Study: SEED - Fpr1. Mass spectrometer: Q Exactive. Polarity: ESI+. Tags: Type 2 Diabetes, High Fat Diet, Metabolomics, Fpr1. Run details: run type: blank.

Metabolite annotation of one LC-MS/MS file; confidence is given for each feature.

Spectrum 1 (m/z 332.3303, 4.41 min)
strong (>30%): 91.0540 [C7H7+] 240.2684 [C16H34N+] 332.3316 [C23H42N+ (precursor)]
medium (5-30%): 52.9910 58.0655 [C3H8N+] 79.9619 122.0897 289.0552 318.0280
ID: [M]+ of C23H42N: Benzyl-dimethyl-tetradecylammonium, CCCCCCCCCCCCCC[N+](C)(C)Cc1ccccc1, or an isomer much like it. Likely class: Benzene and substituted derivatives. Estimated probability 0.93.
Possible structures for C23H42N [M]+ (probability): Benzyl-dimethyl-tetradecylammonium, CCCCCCCCCCCCCC[N+](C)(C)Cc1ccccc1, p=47%; not listed, p=53%

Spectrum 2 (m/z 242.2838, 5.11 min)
strong (>30%): 242.2840 [C16H36N+ (precursor)]
medium (5-30%): 57.0704 [C4H9+] 85.1012 [C6H13+]
weak (<5%): 71.0856 [C5H11+] 106.9502 175.0336
ID: Composition C16H36N+; not identified further. Likely class: Organonitrogen compounds. Estimated probability 1.00.

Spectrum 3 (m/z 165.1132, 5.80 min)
strong (>30%): 107.0603 [C6H7N2+] 124.0869 [C6H10N3+] 148.0868 [C8H10N3+] 165.1135 [C8H13N4+ (precursor)]
medium (5-30%): 83.0604 [C4H7N2+] 86.0600 87.0440 125.0709 125.0820 [C5H9N4+] 149.0904
ID: Composition C8H13N4+; not identified further. Likely class: Diazines. Estimated probability 1.00.

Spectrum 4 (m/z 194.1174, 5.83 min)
strong (>30%): 135.0439 [C8H7O2+] 194.1171 [C11H16NO2+ (precursor)]
medium (5-30%): 58.0655 [C3H8N+] 116.9678
weak (<5%): 89.0596 107.0488 [C7H7O+] 124.0866 135.0914 136.0472 136.0866
ID: Composition C11H16NO2+; not identified further. Estimated probability 1.00.
Possible structures for C11H16NO2 [M]+ (probability): (4-carboxyphenyl)methyl-trimethylazanium, C[N+](C)(C)Cc1ccc(C(=O)O)cc1, p=24%; not listed, p=76%

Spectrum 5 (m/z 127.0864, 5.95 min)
strong (>30%): 59.0608 [C2H7N2+] 69.0338 [C4H5O+] 85.0758 [C4H9N2+] 109.0760 [C6H9N2+] 127.0869 [C6H11N2O+ (precursor)]
medium (5-30%): 55.0548 [C4H7+] 70.0654 [C4H8N+] 82.0651 [C5H8N+] 83.0855 85.0397 [C3H5N2O+]
ID: C6H11N2O+; most likely C6H10N2O as [M+H]+. No structure assigned. Estimated probability 0.88.
Possible structures for C6H10N2O [M+H]+ (probability): 2,4-dimethyl-4,5-dihydro-1H-pyrimidin-6-one, CC1=NC(C)CC(=O)N1, p=45%; 2-methyl-1,4,5,6-tetrahydro-1,3-diazepin-7-one, CC1=NCCCC(=O)N1, p=6%; not listed, p=49%
